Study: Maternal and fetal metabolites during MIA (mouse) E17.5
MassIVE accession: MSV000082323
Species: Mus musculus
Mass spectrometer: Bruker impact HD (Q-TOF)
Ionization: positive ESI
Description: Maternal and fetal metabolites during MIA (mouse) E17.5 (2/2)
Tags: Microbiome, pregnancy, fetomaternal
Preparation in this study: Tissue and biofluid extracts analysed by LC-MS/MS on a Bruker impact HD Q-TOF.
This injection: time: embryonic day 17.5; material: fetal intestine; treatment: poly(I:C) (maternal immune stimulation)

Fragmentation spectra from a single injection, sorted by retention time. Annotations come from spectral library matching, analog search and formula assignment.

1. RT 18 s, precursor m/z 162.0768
84.0438; 3069 [C4H6NO+ (loss of C2H6O3)] / 85.0265; 256 / 102.0568; 557 / 102.0905; 197 / 103.0381; 578 / 116.0707; 4841 [C5H10NO2+ (loss of CH2O2)] / 117.0742; 336 / 130.0496; 3278 [C5H8NO3+ (loss of CH4O)] / 144.0660; 385 [C6H10NO3+ (loss of H2O)] / 145.0495; 1158 [C6H9O4+ (loss of NH3)] / 162.0762; 9999 [C6H12NO4+ precursor].
ID: C6H12NO4+; most likely C6H11NO4 as [M+H]+. No structure assigned. Likely class: Carboxylic acids and derivatives. Confidence 0.99.
Candidates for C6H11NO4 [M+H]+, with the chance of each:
  Glutamic acid gamma methyl ester, COC(=O)CCC(N)C(=O)O, p=0.30
  other, p=0.70

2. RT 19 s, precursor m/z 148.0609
84.0442; 2759 [C4H6NO+ (loss of CH2O2 + H2O)] / 102.0553; 2651 [C4H8NO2+ (loss of CH2O2)] / 104.0534; 803 / 130.0496; 3852 [C5H8NO3+ (loss of H2O)] / 130.0858; 678 / 133.0320; 585 / 148.0605; 9999 [C5H10NO4+ precursor].
ID: [M+H]+ of C5H9NO4: glutamic acid, NC(CCC(=O)O)C(=O)O. Likely class: Carboxylic acids and derivatives. Confidence 0.95.
Candidates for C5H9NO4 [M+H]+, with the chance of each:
  glutamic acid, NC(CCC(=O)O)C(=O)O, p=0.95
  other, p=0.05

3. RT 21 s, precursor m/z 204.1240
76.0393; 239 [C2H6NO2+] / 85.0292; 2707 [C4H5O2+] / 102.0392; 432 / 102.0541; 309 / 113.0219; 710 / 130.0496; 378 [C5H8NO3+ (loss of C4H10O)] / 132.0011; 147 / 133.0602; 216 / 138.0493; 193 / 144.1018; 471 [C7H14NO2+ (loss of C2H4O2)] / 145.0479; 417 / 145.0697; 231 / 146.9888; 216 / 147.0436; 193 / 151.0208; 208 / 177.0206; 201 / 183.0593; 239 / 183.1277; 147 / 186.9564; 224 / 188.0513; 185 / 198.9662; 201 / 204.1237; 9999 [C9H18NO4+ precursor].
ID: Ion formula C9H18NO4+; adduct and structure open. Confidence 0.94.
Candidates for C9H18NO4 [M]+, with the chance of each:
  Acetylcarnitine, CC(=O)OC(CC(=O)O)C[N+](C)(C)C, p=0.33
  other, p=0.67

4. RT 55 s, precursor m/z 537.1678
133.0531; 415 / 136.0639; 1396 [C7H8N2O+•] / 137.0466; 9999 [C5H5N4O+] / 138.0486; 1189 / 152.0493; 415 [C11H6N+] / 173.0843; 415 / 211.0210; 566 / 238.1052; 453 / 268.1037; 2529 / 269.0901; 2981 / 291.0733; 755 / 357.2401; 509 / 367.0453; 434 / 384.0201; 415 [C10H6N7O10+] / 413.0350; 415 / 481.0586; 509.
ID: Ion formula C20H25N8O10+; adduct and structure open. Likely class: Purine nucleosides. Confidence 0.91.
Candidates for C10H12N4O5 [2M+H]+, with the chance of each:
  Inosine, O=c1nc[nH]c2c1ncn2C1OC(CO)C(O)C1O, p=0.30
  other, p=0.70

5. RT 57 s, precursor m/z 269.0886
136.0619; 1213 / 137.0460; 9999 [C5H5N4O+ (*n1cnc2c(=O)nc[nH]c21)] / 138.0485; 773.
ID: [M+H]+ of C10H12N4O5: Inosine, O=c1nc[nH]c2c1ncn2C1OC(CO)C(O)C1O. Confidence 0.91.
Candidates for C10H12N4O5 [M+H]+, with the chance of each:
  Inosine, O=c1nc[nH]c2c1ncn2C1OC(CO)C(O)C1O, p=0.91
  other, p=0.09

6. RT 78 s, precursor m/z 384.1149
136.0601; 1116 [C4H10NO4+] / 162.0780; 1401 [C7H8N5+] / 163.0810; 562 / 172.9893; 446 / 188.0581; 1027 / 206.0661; 482 [C7H12NO6+] / 234.0658; 1134 / 252.0725; 9999 / 253.0810; 1089 / 381.2097; 428 / 384.1135; 4990 [C14H18N5O8+ precursor].
ID: Tentative: S-N6-succinyladenosine (C14H17N5O8, [M+H]+), C1(CO)OC(n2cnc3c(NC(CC(=O)O)C(=O)O)ncnc32)C(O)C1O, or a close isomer. Class: Purine nucleosides.

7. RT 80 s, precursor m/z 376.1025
119.0389; 513 / 136.0618; 9999 [C5H6N5+] / 137.0635; 412 / 376.1033; 5756 [C12H19N5O7P+ precursor].
ID: C12H19N5O7P+; most likely C12H18N5O7P as [M+H]+. No structure assigned. Confidence 0.92.
Candidates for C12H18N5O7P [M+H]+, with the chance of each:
  CCOP(=O)(O)OCC1OC(n2cnc3c(N)ncnc32)C(O)C1O, p=0.26
  other, p=0.74

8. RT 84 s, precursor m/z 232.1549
84.9581; 251 / 85.0278; 4130 [C4H5O2+] / 86.0335; 439 / 86.0960; 212 [C5H12N+] / 173.0811; 1794 [C8H13O4+ (loss of C3H9N)] / 174.0825; 376 / 176.9727; 172 / 232.1537; 9999 [C11H22NO4+ precursor].
ID: Ion formula C11H22NO4+; adduct and structure open. Likely class: Fatty Acyls. Confidence 1.00.

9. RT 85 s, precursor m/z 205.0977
118.0657; 636 [C8H8N+ (loss of C3H5NO2)] / 132.0820; 797 [C9H10N+ (loss of C2H3NO2)] / 144.0802; 935 [C10H10N+ (loss of CH3NO2)] / 146.0602; 3291 [C9H8NO+ (loss of C2H5NO)] / 159.0934; 611 / 188.0714; 9999 [C11H10NO2+ (loss of NH3)] / 189.0748; 1183 / 205.0963; 2588 [C11H13N2O2+ precursor].
ID: Level 2: Tryptophan | C11H12N2O2 | [M+H]+ | NC(Cc1c[nH]c2ccccc12)C(=O)O Ambiguous: O=C(O)CNCc1c[nH]c2ccccc12 fits too. Belongs to Indoles and derivatives.

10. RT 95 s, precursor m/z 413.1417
136.0628; 3596 [C5H6N5+] / 137.0681; 783 / 162.0432; 3210 [C8H6N2O2+•] / 212.1044; 456 / 268.1074; 774 / 281.0998; 9999 [C10H13N6O4+] / 282.1001; 594 [C14H12N5O2+] / 283.1089; 473 / 413.1378; 757 [C15H21N6O8+ precursor].
ID: [M+H]+ of C15H20N6O8. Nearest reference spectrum N6-Threonylcarbamoyladenosine, CC(O)C(NC(=O)Nc1ncnc2c1ncn2C1OC(CO)C(O)C1O)C(=O)O; the fit is partial, so an isomer is as likely.

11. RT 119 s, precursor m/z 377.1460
75.0365; 158 / 84.0779; 154 / 99.0444; 316 [C5H7O2+] / 172.0890; 837 [C12H12O+•] / 198.0683; 702 [C13H10O2+•] / 200.0874; 340 [C4H14N3O6+] / 216.0749; 437 [C8H12N2O5+•] / 243.0886; 3784 [C12H11N4O2+] / 244.0907; 321 / 245.0985; 158 / 289.0460; 168 [C13H9N2O6+ (loss of C4H12N2)] / 324.9882; 168 / 334.1976; 154 / 359.1426; 381 / 377.1449; 9999 [C17H21N4O6+ precursor].
ID: Riboflavin, Cc1cc2nc3c(=O)[nH]c(=O)nc-3n(CC(O)C(O)C(O)CO)c2cc1C or a close isomer (C17H20N4O6, [M+H]+). Likely class: Pteridines and derivatives. Confidence 0.92.
Candidates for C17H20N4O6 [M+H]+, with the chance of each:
  Riboflavin, Cc1cc2nc3c(=O)[nH]c(=O)nc-3n(CC(O)C(O)C(O)CO)c2cc1C, p=0.45
  other, p=0.55

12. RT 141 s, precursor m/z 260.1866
85.0282; 3188 [C4H5O2+] / 97.1006; 212 [C7H13+] / 102.0202; 176 / 119.0047; 141 / 129.0971; 141 / 131.0043; 155 / 144.1017; 141 [C7H14NO2+] / 165.0114; 247 / 192.8896; 141 / 199.9976; 247 / 200.0292; 169 / 201.1161; 966 / 202.9942; 155 / 203.9313; 183 / 208.0149; 233 / 223.0434; 162 / 238.0286; 204 / 241.0883; 141 / 253.1627; 190 / 255.0399; 148 / 260.1865; 9999 [C13H26NO4+ precursor].
ID: Ion formula C13H26NO4+; adduct and structure open. Confidence 0.98.

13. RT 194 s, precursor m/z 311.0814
92.0499; 301 [C6H6N+] / 108.0448; 577 [C6H6NO+] / 154.0607; 156 [C6H8N3O2+] / 155.0659; 161 / 156.0116; 1594 [C6H6NO2S+] / 156.0768; 2695 [C6H10N3O2+] / 157.0134; 188 / 157.0780; 209 / 173.0584; 163 / 218.0236; 223 [C6H8N3O4S+ (loss of C6H7N)] / 245.1039; 387 [C12H13N4O2+ (loss of H2O2S)] / 311.0813; 9999 [C12H15N4O4S+ precursor].
ID: Sulfadimethoxine, COc1cc(NS(=O)(=O)c2ccc(N)cc2)nc(OC)n1 or a close isomer (C12H14N4O4S, [M+H]+). Confidence 0.99.
Candidates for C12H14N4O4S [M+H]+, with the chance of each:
  Sulfadimethoxine, COc1cc(NS(=O)(=O)c2ccc(N)cc2)nc(OC)n1, p=0.40
  sulphamoprine, COc1cc(OC)nc(NS(=O)(=O)c2ccc(N)cc2)n1, p=0.09
  Sulfadoxine, COc1ncnc(NS(=O)(=O)c2ccc(N)cc2)c1OC, p=0.05
  other, p=0.46

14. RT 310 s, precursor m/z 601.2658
225.1054; 467 / 271.1453; 531 [C16H19N2O2+] / 285.1228; 442 [C16H17N2O3+] / 299.1387; 9999 [C17H19N2O3+] / 300.1420; 1985 / 301.1212; 429 / 303.1337; 1095 [C16H19N2O4+] / 601.2608; 998 [C33H37N4O7+ precursor].
ID: Ion formula C33H37N4O7+; adduct and structure open. Likely class: Tetrapyrroles and derivatives. Confidence 0.95.

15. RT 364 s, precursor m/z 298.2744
81.0704; 672 [C6H9+] / 85.1009; 543 [C6H13+] / 93.0699; 543 [C7H9+] / 107.0815; 775 / 117.0578; 439 / 129.0589; 1473 / 135.0789; 2041 / 139.1120; 543 [C9H15O+] / 147.0685; 1240 / 165.0771; 594 / 178.0549; 904 / 223.1047; 723 / 228.9477; 517 / 236.9079; 517 / 237.0239; 439 / 247.9892; 517 / 251.2535; 517 / 252.2575; 698 / 256.1700; 543 / 256.9716; 465 / 257.2578; 1369 / 262.2565; 904 / 271.0187; 594 / 275.0962; 543 / 280.2628; 9999 [C18H34NO+ (loss of H2O)] / 281.2693; 3049 / 298.2730; 1756 [C18H36NO2+ precursor].
ID: Ion formula C18H36NO2+; adduct and structure open. Confidence 0.98.
Candidates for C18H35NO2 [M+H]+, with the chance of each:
  Cassine, CC(=O)CCCCCCCCCCC1CCC(O)C(C)N1, p=0.07
  other, p=0.93

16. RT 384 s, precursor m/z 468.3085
86.0963; 239 [C5H12N+] / 104.1072; 1578 [C5H14NO+] / 124.9996; 369 [C2H6O4P+] / 184.0741; 4489 [C5H15NO4P+] / 185.0785; 281 / 285.2455; 218 / 450.2957; 336 / 468.3085; 9999 [C22H47NO7P+ precursor].
ID: Fragments are those of a lysophosphatidylcholine. Mass fits LPC 14:0, C22H46NO7P, as [M+H]+. The spectrum gives chain length, not branching or attachment site.

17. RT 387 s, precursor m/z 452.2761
311.2595; 9999 [C19H35O3+] / 312.2574; 766.
ID: lysophosphatidylethanolamine; LPE 16:1; C21H42NO7P; [M+H]+.

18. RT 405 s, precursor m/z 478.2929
109.0998; 437 / 337.2749; 9999 [C21H37O3+] / 338.2783; 1319 / 339.2826; 523 / 478.2921; 1756 [C23H45NO7P+ precursor].
ID: LPE 18:2, C23H44NO7P, [M+H]+; lysophosphatidylethanolamine by its class-specific fragments.

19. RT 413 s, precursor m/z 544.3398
105.0696; 409 [C8H9+] / 124.9991; 713 [C2H6O4P+] / 184.0741; 9999 [C5H15NO4P+] / 185.0738; 646 / 287.2379; 416 [C20H31O+] / 361.2713; 765 / 498.4890; 483 / 507.5050; 684 / 544.3401; 5727 [C28H51NO7P+ precursor].
ID: C28H51NO7P+; most likely C28H50NO7P as [M+H]+. No structure assigned. Likely class: Glycerophospholipids. Confidence 0.91.

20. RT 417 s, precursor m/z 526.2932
83.0889; 298 / 104.1042; 272 / 105.1142; 319 / 117.0697; 231 [C9H9+] / 119.0870; 236 / 121.0986; 247 / 131.0871; 257 / 155.0125; 344 / 173.0269; 606 / 173.1343; 319 / 184.0732; 370 [C5H15NO4P+] / 186.0771; 278 [C8H12NO4+] / 198.0498; 303 / 216.0640; 303 [C5H15NO6P+] / 227.1466; 431 / 311.2390; 570 [C22H31O+] / 354.2807; 673 [C24H36NO+] / 355.2815; 257 / 385.2740; 4897 [C25H37O3+] / 386.2765; 396 / 387.2755; 231 / 481.2277; 514 / 497.1903; 360 / 508.2827; 2292 [C27H43NO6P+ (loss of H2O)] / 509.2785; 278 / 523.3536; 792 / 524.2722; 1398 / 526.2926; 9999 [C27H45NO7P+ precursor].
ID: Ion formula C27H45NO7P+; adduct and structure open. Likely class: Glycerophospholipids. Confidence 0.96.
